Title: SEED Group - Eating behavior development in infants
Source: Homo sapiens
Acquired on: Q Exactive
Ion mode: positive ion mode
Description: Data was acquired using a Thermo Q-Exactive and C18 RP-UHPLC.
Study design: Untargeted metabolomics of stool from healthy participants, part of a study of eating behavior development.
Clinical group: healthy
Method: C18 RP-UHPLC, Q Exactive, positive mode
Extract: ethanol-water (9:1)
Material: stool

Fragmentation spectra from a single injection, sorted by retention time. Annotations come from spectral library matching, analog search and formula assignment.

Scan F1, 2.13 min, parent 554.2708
Very strong (above 50% of base peak): m/z 327.1703 [C19H23N2O3+],280.1177 [C14H18NO5+],375.1919 [C20H27N2O5+],355.1654,212.1283 [C11H18NO3+],116.0707 [C5H10NO2+]
Strong (20-50%): m/z 136.0758 [C8H10NO+],230.1390 [C11H20NO4+],470.2298 [C25H32N3O6+ loss of CH8O4],86.0966 [C5H12N+],357.1812 [C20H25N2O4+],249.1597 [C14H21N2O2+]
Medium (5-20%): m/z 298.1280 [C14H20NO6+],403.1871 [C21H27N2O6+],164.1072 [C10H14NO+],393.2027 [C20H29N2O6+],385.1761,70.0655 [C4H8N+]
Call: C26H40N3O10+; most likely C26H39N3O10 as [M+H]+. No structure assigned. Estimated probability 0.93.
Ranked candidates for C26H39N3O10 [M+H]+: CC(C)CC(NC(=O)C(Cc1ccc(O)cc1)NCC(=O)C(O)C(O)C(O)CO)C(=O)N1CCCC1C(=O)O (in silico) (0.07); CCC(C)C(NC(=O)C(Cc1ccc(O)cc1)NCC(=O)C(O)C(O)C(O)CO)C(=O)N1CCCC1C(=O)O (in silico) (0.05); something else (0.88)

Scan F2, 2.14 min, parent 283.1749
Very strong (above 50% of base peak): m/z 89.0598 [C4H9O2+ (*CCOCCO)]
Strong (20-50%): m/z 133.0860 [C6H13O3+ (*CCOCCOCCO)]
Medium (5-20%): m/z 177.1124 [C8H17O4+ (*CCOCCOCCOCCO)],283.1707
Weak (below 5%): m/z 70.0655
Call: C12H26O7, seen as [M+H]+. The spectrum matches Hexaethylene glycol, OCCOCCOCCOCCOCCOCCO (MSI level 2).

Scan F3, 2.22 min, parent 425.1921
Very strong (above 50% of base peak): m/z 341.1500 [C19H21N2O4+ loss of CH8O4],389.1711 [C20H25N2O6+ loss of 2 H2O],116.0707 [C5H10NO2+],264.1226 [C14H18NO4+]
Strong (20-50%): m/z 263.1390 [C14H19N2O3+],120.0808 [C8H10N+],198.0914 [C13H12NO+],70.0655 [C4H8N+]
Medium (5-20%): m/z 407.1815 [C20H27N2O7+ loss of H2O],246.1125 [C14H16NO3+],213.1234 [C10H17N2O3+],86.0966 [C5H12N+],128.1070 [C7H14NO+],244.0968 [C14H14NO3+],390.1744,228.1022 [C14H14NO2+],171.0806 [C12H11O+],114.0550 [C5H8NO2+]
Call: C20H29N2O8+; most likely C20H28N2O8 as [M+H]+. No structure assigned. Estimated probability 0.95.
Ranked candidates for C20H28N2O8 [M+H]+: O=C(CNC(Cc1ccccc1)C(=O)N1CCCC1C(=O)O)C(O)C(O)C(O)CO (in silico) (0.13); O=C(O)C1CCCN1C(=O)C(Cc1ccccc1)NCC1(O)OC(CO)C(O)C1O (in silico) (0.04); something else (0.83)

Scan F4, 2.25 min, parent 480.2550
Very strong (above 50% of base peak): m/z 114.0914 [C6H12NO+],227.1756 [C12H23N2O2+],72.0811 [C4H10N+]
Strong (20-50%): m/z 86.0965 [C5H12N+],255.1703 [C13H23N2O3+],185.1649 [C10H21N2O+]
Medium (5-20%): m/z 213.1599 [C11H21N2O2+],128.1070 [C7H14NO+],360.2132 [C16H30N3O6+],216.1233 [C10H18NO4+],212.1281 [C11H18NO3+],219.1341 [C9H19N2O4+],311.1960 [C16H27N2O4+],391.1940,237.1598 [C13H21N2O2+],199.1806 [C11H23N2O+],263.1752 [C15H23N2O2+],181.1700 [C11H21N2+]
Call: C20H38N3O10+; most likely C20H37N3O10 as [M+H]+. No structure assigned. Estimated probability 0.93.

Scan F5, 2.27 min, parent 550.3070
Very strong (above 50% of base peak): m/z 89.0598 [C4H9O2+],133.0860 [C6H13O3+]
Strong (20-50%): m/z 371.2279 [C16H35O9+]
Medium (5-20%): m/z 177.1122 [C8H17O4+]
Call: C22H48NO14+; most likely C22H44O14 as [M+NH4]+. No structure assigned. Estimated probability 0.99.
Ranked candidates for C22H44O14 [M+NH4]+: OCCOCCOCCOCCOCCOCCOCCOCCOC1OC(CO)C(O)C(O)C1O (in silico) (0.20); something else (0.80)

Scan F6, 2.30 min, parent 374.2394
Very strong (above 50% of base peak): m/z 89.0598 [C4H9O2+],87.0442 [C4H7O2+],133.0860 [C6H13O3+]
Strong (20-50%): m/z 131.0704 [C6H11O3+],86.0965
Medium (5-20%): m/z 283.1748 [C12H27O7+ loss of C3H9NO2],175.0965 [C8H15O4+],128.1070,177.1122 [C8H17O4+],239.1490 [C10H23O6+],227.1757,116.0706,103.0754 [C5H11O2+],70.0654,59.0496 [C3H7O+],72.0811,84.0809,129.1022
Call: The ion is C15H36NO9+. Estimated probability 0.94.

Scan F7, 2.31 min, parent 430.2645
Very strong (above 50% of base peak): m/z 103.0390 [C4H7O3+],89.0598 [C4H9O2+],133.0860 [C6H13O3+]
Strong (20-50%): m/z 385.2073 [C16H33O10+ loss of C2H7N],87.0442 [C4H7O2+],177.1123 [C8H17O4+]
Medium (5-20%): m/z 86.0966,131.0704 [C6H11O3+],147.0653 [C6H11O4+],267.1678,70.0655,309.1780,270.1308,235.1177 [C10H19O6+],191.0916 [C8H15O5+],316.1364,72.0810,175.0967 [C8H15O4+]
Call: C18H40NO10+; most likely C18H36O10 as [M+NH4]+. No structure assigned. Estimated probability 0.91.
Ranked candidates for C18H36O10 [M+NH4]+: CCOC(=O)COCCOCCOCCOCCOCCOCCOCCO (0.35); COC(=O)CCOCCOCCOCCOCCOCCOCCOCCO (0.13); something else (0.52)

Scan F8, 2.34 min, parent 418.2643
Very strong (above 50% of base peak): m/z 89.0598 [C4H9O2+],86.0966,133.0860 [C6H13O3+]
Strong (20-50%): m/z 72.0811,306.1056,70.0655,87.0442 [C4H7O2+]
Medium (5-20%): m/z 177.1122 [C8H17O4+],401.2381 [C17H37O10+ loss of NH3],103.0390 [C4H7O3+],201.1237,116.0707,101.0599 [C5H9O2+],129.1022,132.1019,84.0809,119.0706 [C5H11O3+],163.0966 [C7H15O4+]
Call: The ion is C17H40NO10+. Estimated probability 0.99.

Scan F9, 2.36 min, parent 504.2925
Very strong (above 50% of base peak): m/z 230.1389 [C11H20NO4+],277.1908 [C16H25N2O2+],212.1282 [C11H18NO3+],305.1855
Strong (20-50%): m/z 325.2121 [C17H29N2O4+],86.0965 [C5H12N+],116.0707 [C5H10NO2+],164.1072 [C10H14NO+],420.2501 [C22H34N3O5+ loss of CH8O4],248.1493 [C11H22NO5+]
Medium (5-20%): m/z 117.0182 [C4H5O4+],353.2073 [C18H29N2O5+],194.1176 [C11H16NO2+],70.0655 [C4H8N+],335.1962,89.0598 [C4H9O2+],307.2013 [C17H27N2O3+],196.1333 [C11H18NO2+]
Call: C23H42N3O9+; most likely C23H41N3O9 as [M+H]+. No structure assigned. Likely class: Carboxylic acids and derivatives. Estimated probability 0.98.

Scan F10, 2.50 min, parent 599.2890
Very strong (above 50% of base peak): m/z 599.2892 [precursor]
Strong (20-50%): m/z 437.2359 [C18H38NaO10+]
Weak (below 5%): m/z 438.2383
Call: C24H48NaO15+; most likely C24H48O15 as [M+Na]+. No structure assigned. Another ion of the same compound would help confirm this. Estimated probability 0.92.

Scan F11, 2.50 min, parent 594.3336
Very strong (above 50% of base peak): m/z 89.0598 [C4H9O2+],133.0860 [C6H13O3+]
Strong (20-50%): m/z 415.2540 [C18H39O10+]
Medium (5-20%): m/z 177.1122 [C8H17O4+],87.0441 [C4H7O2+]
Call: C24H52NO15+; most likely C24H48O15 as [M+NH4]+. No structure assigned. Estimated probability 0.99.
Ranked candidates for C24H48O15 [M+NH4]+: OCCOCCOCCOCCOCCOCCOCCOCCOCCOC1OC(CO)C(O)C(O)C1O (in silico) (0.21); something else (0.79)

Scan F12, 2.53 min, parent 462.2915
Very strong (above 50% of base peak): m/z 89.0598 [C4H9O2+],133.0860 [C6H13O3+]
Strong (20-50%): m/z 70.0655,87.0442 [C4H7O2+],86.0966,103.0391 [C4H7O3+]
Medium (5-20%): m/z 116.0707,177.1122 [C8H17O4+],101.0599 [C5H9O2+],263.1392,72.0811,84.0809,445.2660 [C19H41O11+ loss of NH3],206.1024 [C8H16NO5+],131.0704 [C6H11O3+],57.0340 [C3H5O+],187.1078,120.0809
Call: The ion is C19H44NO11+. Estimated probability 0.99.

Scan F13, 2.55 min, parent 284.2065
Very strong (above 50% of base peak): m/z 89.0598 [C4H9O2+]
Strong (20-50%): m/z 133.0860 [C6H13O3+],117.0911 [C6H13O2+],73.0651 [C4H9O+],267.1800 [C12H27O6+ loss of NH3],70.0655
Medium (5-20%): m/z 86.0966,161.1174,116.0706,177.1125,84.0809,170.0602,114.0550,107.0492 [C7H7O+],72.0811,110.0714,90.0631,144.0809
Call: The ion is C12H30NO6+. Estimated probability 1.00.

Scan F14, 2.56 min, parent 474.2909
Very strong (above 50% of base peak): m/z 103.0390 [C4H7O3+],89.0598 [C4H9O2+],133.0860 [C6H13O3+]
Strong (20-50%): m/z 87.0442 [C4H7O2+],177.1123 [C8H17O4+]
Medium (5-20%): m/z 86.0966,429.2337 [C18H37O11+ loss of C2H7N],147.0654 [C6H11O4+],131.0703 [C6H11O3+],70.0655,175.0964 [C8H15O4+],235.1179 [C10H19O6+],474.2892 [precursor],191.0916 [C8H15O5+],116.0708,229.1544,207.1232 [C9H19O5+]
Weak (below 5%): m/z 72.0810
Call: C20H44NO11+; most likely C20H40O11 as [M+NH4]+. No structure assigned. Estimated probability 0.95.
Ranked candidates for C20H40O11 [M+NH4]+: CCOC(=O)COCCOCCOCCOCCOCCOCCOCCOCCO (in silico) (0.11); COC(=O)CCOCCOCCOCCOCCOCCOCCOCCOCCO (0.04); something else (0.85)

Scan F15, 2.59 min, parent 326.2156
Very strong (above 50% of base peak): m/z 89.0598 [C4H9O2+],133.0860 [C6H13O3+]
Strong (20-50%): m/z 326.2174 [precursor]
Medium (5-20%): m/z 177.1123 [C8H17O4+],115.0754 [C6H11O2+],87.0442 [C4H7O2+]
Call: C14H32NO7+; most likely C14H28O7 as [M+NH4]+. No structure assigned. Estimated probability 0.93.
Ranked candidates: 21-Crown-7, C1COCCOCCOCCOCCOCCOCCO1 as [M+NH4]+ (0.45); C=COCCOCCOCCOCCOCCOCCO as [M+NH4]+ (0.12); 2-methyl-1,3,6,9,12,15,18-heptaoxacycloicosane, CC1OCCOCCOCCOCCOCCOCCO1 as [M+NH4]+ (0.07); NCCOCCOCCOCCOCCOCCOCCO as [M+H]+ (0.03); something else (0.33)

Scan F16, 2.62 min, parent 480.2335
Very strong (above 50% of base peak): m/z 396.1920 [C22H26N3O4+ loss of CH8O4],230.1388 [C11H20NO4+],164.1071 [C10H14NO+]
Strong (20-50%): m/z 86.0965 [C5H12N+],188.0706 [C11H10NO2+],444.2131 [C23H30N3O6+ loss of 2 H2O],96.0444 [C5H6NO+],205.0973 [C11H13N2O2+],196.1332 [C11H18NO2+],426.2025 [C23H28N3O5+ loss of 3 H2O],212.1282 [C11H18NO3+]
Medium (5-20%): m/z 283.1074,194.1175 [C11H16NO2+],130.0652 [C9H8N+],239.1388 [C12H19N2O3+],318.1807 [C17H24N3O3+],408.1921 [C23H26N3O4+ loss of H8O4],397.1951
Call: C23H34N3O8+; most likely C23H33N3O8 as [M+H]+. No structure assigned. Estimated probability 0.92.
Ranked candidates for C23H33N3O8 [M+H]+: CC(C)CC(NCC(=O)C(O)C(O)C(O)CO)C(=O)NC(Cc1c[nH]c2ccccc12)C(=O)O (in silico) (0.15); CCC(C)C(NCC(=O)C(O)C(O)C(O)CO)C(=O)NC(Cc1c[nH]c2ccccc12)C(=O)O (in silico) (0.04); something else (0.81)

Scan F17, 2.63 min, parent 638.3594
Very strong (above 50% of base peak): m/z 89.0598 [C4H9O2+],133.0860 [C6H13O3+]
Medium (5-20%): m/z 177.1124 [C8H17O4+],459.2806 [C20H43O11+],87.0442 [C4H7O2+],70.0655
Weak (below 5%): m/z 213.1234
Call: C26H56NO16+; most likely C26H52O16 as [M+NH4]+. No structure assigned. Likely class: Organooxygen compounds. Estimated probability 0.97.
Ranked candidates for C26H52O16 [M+NH4]+: OCCOCCOCCOCCOCCOCCOCCOCCOCCOCCOC1OC(CO)C(O)C(O)C1O (in silico) (0.18); OCCOCCOCCOCCOCCOCCOCCOCCOCCOCCOCC1OC(O)C(O)C(O)C1O (0.04); something else (0.78)

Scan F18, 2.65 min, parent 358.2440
Very strong (above 50% of base peak): m/z 103.0754 [C5H11O2+],89.0598 [C4H9O2+],59.0496 [C3H7O+]
Strong (20-50%): m/z 133.0860 [C6H13O3+],147.1017 [C7H15O3+],86.0966,341.2174 [C15H33O8+ loss of NH3]
Medium (5-20%): m/z 200.1395,116.0707,177.1124 [C8H17O4+],129.1023,70.0655,144.1021,72.0811,87.0442 [C4H7O2+],84.0809
Weak (below 5%): m/z 183.1129
Call: The ion is C15H36NO8+. Likely class: Organooxygen compounds. Estimated probability 1.00.

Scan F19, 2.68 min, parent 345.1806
Very strong (above 50% of base peak): m/z 86.0965 [C5H12N+]
Strong (20-50%): m/z 187.1441 [C9H19N2O2+],268.1330 [C17H18NO2+ loss of C2H7NO2],199.1805,89.0598,70.0654 [C4H8N+]
Medium (5-20%): m/z 282.1119 [C17H16NO3+ loss of C2H9NO],239.1178 [C15H15N2O+],240.1018 [C15H14NO2+],133.0860,84.0809 [C5H10N+],345.1833 [precursor],299.1393 [C17H19N2O3+ loss of C2H6O],72.0811 [C4H10N+],129.1023 [C6H13N2O+],215.1393 [C10H19N2O3+],227.1755,116.0706 [C5H10NO2+]
Call: Best ion formula, uncertain: C19H25N2O4+. Estimated probability 0.82.
Ranked candidates for C19H21NO4 [M+NH4]+: Naloxone, C=CCN1CCC23c4c5ccc(O)c4OC2C(=O)CCC3(O)C1C5 (0.14); something else (0.86)

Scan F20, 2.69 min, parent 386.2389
Very strong (above 50% of base peak): m/z 87.0441 [C4H7O2+]
Strong (20-50%): m/z 89.0597 [C4H9O2+],131.0703 [C6H11O3+],86.0965,133.0859 [C6H13O3+]
Medium (5-20%): m/z 70.0654,219.1229,215.1393,113.0596 [C6H9O2+],72.0810,307.1746 [C14H27O7+ loss of C2H9NO2],177.1125 [C8H17O4+],175.0965 [C8H15O4+],116.0706
Weak (below 5%): m/z 84.0809,117.0546 [C5H9O3+],103.0389 [C4H7O3+]
Call: The ion is C16H36NO9+. Estimated probability 0.95.
